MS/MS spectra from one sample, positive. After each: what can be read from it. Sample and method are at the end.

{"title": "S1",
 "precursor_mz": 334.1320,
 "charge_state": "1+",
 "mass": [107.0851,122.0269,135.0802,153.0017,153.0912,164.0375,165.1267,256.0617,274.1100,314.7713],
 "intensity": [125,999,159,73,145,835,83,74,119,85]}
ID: C14H24NO6S+; most likely C14H23NO6S as [M+H]+. No structure assigned. Estimated probability 0.91. Eluted at 3.2 min.
Assigned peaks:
  m/z 107.0851 C8H11+
  m/z 122.0269 C3H8NO2S+
  m/z 135.0802 C9H11O+
  m/z 153.0912 C9H13O2+
  m/z 164.0375 C5H10NO3S+
  m/z 165.1267 C11H17O+
  m/z 274.1100 C12H20NO4S+
Possible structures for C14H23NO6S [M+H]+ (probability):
  CC(=O)NC(CSC1CC(=O)OC1CCCCCO)C(=O)O 8%
  CCCCC(O)C1OC(=O)CC1SCC(NC(C)=O)C(=O)O (in silico) 3%
  other 89%

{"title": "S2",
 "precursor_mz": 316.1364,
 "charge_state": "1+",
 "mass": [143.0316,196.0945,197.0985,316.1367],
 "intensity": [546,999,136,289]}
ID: C12H23NNaO7+; most likely C12H23NO7 as [M+Na]+. No structure assigned. Estimated probability 0.99. Eluted at 0.4 min.
Assigned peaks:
  m/z 143.0316 C4H8NaO4+
  m/z 196.0945 C8H15NNaO3+
  m/z 316.1367 C12H23NNaO7+ (precursor)
Possible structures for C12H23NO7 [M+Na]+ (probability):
  CCC(C)C(NC(C=O)C(O)C(O)C(O)CO)C(=O)O (in silico) 13%
  CC(C)CC(NC(C=O)C(O)C(O)C(O)CO)C(=O)O 13%
  CC(C)CC(NC1OC(CO)C(O)C(O)C1O)C(=O)O 3%
  other 71%

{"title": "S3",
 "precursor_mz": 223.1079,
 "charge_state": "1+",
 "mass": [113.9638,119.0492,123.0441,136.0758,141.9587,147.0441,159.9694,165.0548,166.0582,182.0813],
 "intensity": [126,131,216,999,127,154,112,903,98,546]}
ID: The ion is C11H15N2O3+. Estimated probability 1.00. Eluted at 0.4 min.
Assigned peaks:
  m/z 119.0492 C8H7O+
  m/z 123.0441 C7H7O2+
  m/z 136.0758 C8H10NO+
  m/z 147.0441 C9H7O2+
  m/z 165.0548 C9H9O3+
  m/z 182.0813 C9H12NO3+

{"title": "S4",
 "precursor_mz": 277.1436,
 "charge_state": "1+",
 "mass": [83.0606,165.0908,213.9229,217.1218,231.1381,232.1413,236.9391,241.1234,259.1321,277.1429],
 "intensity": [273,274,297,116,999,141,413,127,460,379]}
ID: The ion is C16H21O4+. Estimated probability 0.99. Eluted at 3.9 min.
Assigned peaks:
  m/z 165.0908 C10H13O2+
  m/z 217.1218 C14H17O2+
  m/z 231.1381 C15H19O2+
  m/z 241.1234 C16H17O2+
  m/z 259.1321 C16H19O3+
  m/z 277.1429 C16H21O4+ (precursor)
Possible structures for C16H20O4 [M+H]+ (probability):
  CC(=CCC1=C(C)C(=O)C(C)=C(C)C1=O)CCC(=O)O 9%
  Cc1c(C)c(O)c(C=CC2(C)CCC(=O)O2)c(C)c1O 6%
  other 85%

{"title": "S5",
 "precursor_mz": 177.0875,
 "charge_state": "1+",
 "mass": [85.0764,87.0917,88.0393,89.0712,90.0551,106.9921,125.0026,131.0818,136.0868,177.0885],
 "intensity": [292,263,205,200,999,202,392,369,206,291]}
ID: The ion is C6H13N2O4+. Likely class: Carboxylic acids and derivatives. Estimated probability 0.92. Eluted at 0.1 min.
Assigned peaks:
  m/z 85.0764 C4H9N2+
  m/z 87.0917 C4H11N2+
  m/z 88.0393 C3H6NO2+
  m/z 89.0712 C3H9N2O+
  m/z 90.0551 C3H8NO2+
  m/z 131.0818 C5H11N2O2+
  m/z 177.0885 C6H13N2O4+ (precursor)

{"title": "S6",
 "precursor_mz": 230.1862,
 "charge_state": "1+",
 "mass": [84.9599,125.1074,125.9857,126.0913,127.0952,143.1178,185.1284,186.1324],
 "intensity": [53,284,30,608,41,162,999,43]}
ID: The ion is C11H24N3O2+. Estimated probability 0.98. Eluted at 0.7 min.
Assigned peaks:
  m/z 125.1074 C7H13N2+
  m/z 126.0913 C7H12NO+
  m/z 143.1178 C7H15N2O+
  m/z 185.1284 C9H17N2O2+

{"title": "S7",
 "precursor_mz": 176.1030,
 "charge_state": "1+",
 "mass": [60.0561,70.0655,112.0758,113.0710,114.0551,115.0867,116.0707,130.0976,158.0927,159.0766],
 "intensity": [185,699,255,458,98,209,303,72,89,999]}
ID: [M+H]+ of Citrulline (C6H13N3O3); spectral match. NC(=O)NCCCC(N)C(=O)O. Eluted at 0.3 min.
Assigned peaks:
  m/z 70.0655 C4H8N+
  m/z 113.0710 C5H9N2O+
  m/z 114.0551 C5H8NO2+
  m/z 115.0867 C5H11N2O+
  m/z 116.0707 C5H10NO2+ (*CCCC(N)C(=O)O)
  m/z 130.0976 C5H12N3O+
  m/z 159.0766 C6H11N2O3+

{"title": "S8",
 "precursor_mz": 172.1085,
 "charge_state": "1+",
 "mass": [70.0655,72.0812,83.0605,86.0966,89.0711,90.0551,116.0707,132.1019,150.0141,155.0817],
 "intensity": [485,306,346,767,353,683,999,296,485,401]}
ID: Best ion formula, uncertain: C7H14N3O2+. Estimated probability 0.73. Eluted at 0.1 min.
Assigned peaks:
  m/z 70.0655 C4H8N+
  m/z 72.0812 C4H10N+
  m/z 83.0605 C4H7N2+
  m/z 86.0966 C5H12N+
  m/z 89.0711 C3H9N2O+
  m/z 90.0551 C3H8NO2+
  m/z 116.0707 C5H10NO2+
  m/z 132.1019 C6H14NO2+
  m/z 155.0817 C7H11N2O2+

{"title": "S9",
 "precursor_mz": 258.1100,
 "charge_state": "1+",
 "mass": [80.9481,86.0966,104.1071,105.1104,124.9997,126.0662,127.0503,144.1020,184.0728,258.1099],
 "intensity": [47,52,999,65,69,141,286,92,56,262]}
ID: The ion is C8H21NO6P+. Likely class: Glycerophospholipids. Estimated probability 1.00. Eluted at 0.3 min.
Assigned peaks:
  m/z 86.0966 C5H12N+
  m/z 104.1071 C5H14NO+
  m/z 124.9997 C2H6O4P+
  m/z 144.1020 C7H14NO2+
  m/z 184.0728 C5H15NO4P+
  m/z 258.1099 C8H21NO6P+ (precursor)

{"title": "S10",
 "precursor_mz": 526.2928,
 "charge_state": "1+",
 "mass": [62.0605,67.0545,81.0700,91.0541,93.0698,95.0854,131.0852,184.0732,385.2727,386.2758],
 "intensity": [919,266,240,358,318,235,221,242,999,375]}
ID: The ion is C27H45NO7P+. Estimated probability 1.00. Eluted at 5.0 min.
Assigned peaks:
  m/z 62.0605 C2H8NO+
  m/z 67.0545 C5H7+
  m/z 81.0700 C6H9+
  m/z 91.0541 C7H7+
  m/z 93.0698 C7H9+
  m/z 95.0854 C7H11+
  m/z 131.0852 C10H11+
  m/z 184.0732 C5H15NO4P+
  m/z 385.2727 C25H37O3+

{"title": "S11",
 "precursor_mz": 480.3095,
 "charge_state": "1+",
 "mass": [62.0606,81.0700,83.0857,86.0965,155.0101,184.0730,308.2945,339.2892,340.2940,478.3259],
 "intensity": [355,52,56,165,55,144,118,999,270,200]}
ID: The ion is C23H47NO7P+. Estimated probability 1.00. Eluted at 5.2 min.
Assigned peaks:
  m/z 62.0606 C2H8NO+
  m/z 81.0700 C6H9+
  m/z 83.0857 C6H11+
  m/z 86.0965 C5H12N+
  m/z 155.0101 C3H8O5P+
  m/z 184.0730 C5H15NO4P+
  m/z 308.2945 C20H38NO+
  m/z 339.2892 C21H39O3+

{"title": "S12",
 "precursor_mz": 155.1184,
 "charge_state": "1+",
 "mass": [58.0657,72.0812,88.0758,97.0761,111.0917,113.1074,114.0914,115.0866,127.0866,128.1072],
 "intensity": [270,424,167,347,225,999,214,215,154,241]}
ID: The ion is C8H15N2O+. Estimated probability 0.98. Eluted at 0.1 min.
Assigned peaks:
  m/z 58.0657 C3H8N+
  m/z 72.0812 C4H10N+
  m/z 88.0758 C4H10NO+
  m/z 97.0761 C5H9N2+
  m/z 111.0917 C6H11N2+
  m/z 113.1074 C6H13N2+
  m/z 114.0914 C6H12NO+
  m/z 115.0866 C5H11N2O+
  m/z 127.0866 C6H11N2O+
  m/z 128.1072 C7H14NO+

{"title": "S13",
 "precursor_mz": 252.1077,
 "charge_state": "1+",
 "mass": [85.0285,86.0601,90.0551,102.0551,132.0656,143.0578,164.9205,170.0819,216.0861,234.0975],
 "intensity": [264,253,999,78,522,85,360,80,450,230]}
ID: C9H18NO7+; most likely C9H17NO7 as [M+H]+. No structure assigned. Estimated probability 0.95. Eluted at 0.3 min.
Assigned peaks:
  m/z 85.0285 C4H5O2+
  m/z 86.0601 C4H8NO+
  m/z 90.0551 C3H8NO2+
  m/z 102.0551 C4H8NO2+
  m/z 132.0656 C5H10NO3+
  m/z 170.0819 C8H12NO3+
  m/z 216.0861 C9H14NO5+
  m/z 234.0975 C9H16NO6+
Possible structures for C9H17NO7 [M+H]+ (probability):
  CC(NC(C=O)C(O)C(O)C(O)CO)C(=O)O 10%
  N-(1-deoxy-fructopyranos-1-yl)-alanine betaine, CC(NCC1(O)OCC(O)C(O)C1O)C(=O)O 6%
  N-(1-Deoxy-1-fructosyl)alanine, CC(NCC1(O)OC(CO)C(O)C1O)C(=O)O 5%
  other 79%

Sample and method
Source: Rattus norvegicus
MS platform: Q Exactive
Preparation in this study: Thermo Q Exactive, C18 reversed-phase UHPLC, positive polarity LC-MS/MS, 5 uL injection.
Sample: material: plasma; method: C18 RP-UHPLC, Q Exactive, positive mode
Tags: Urine, Plasma, metabolomics
MassIVE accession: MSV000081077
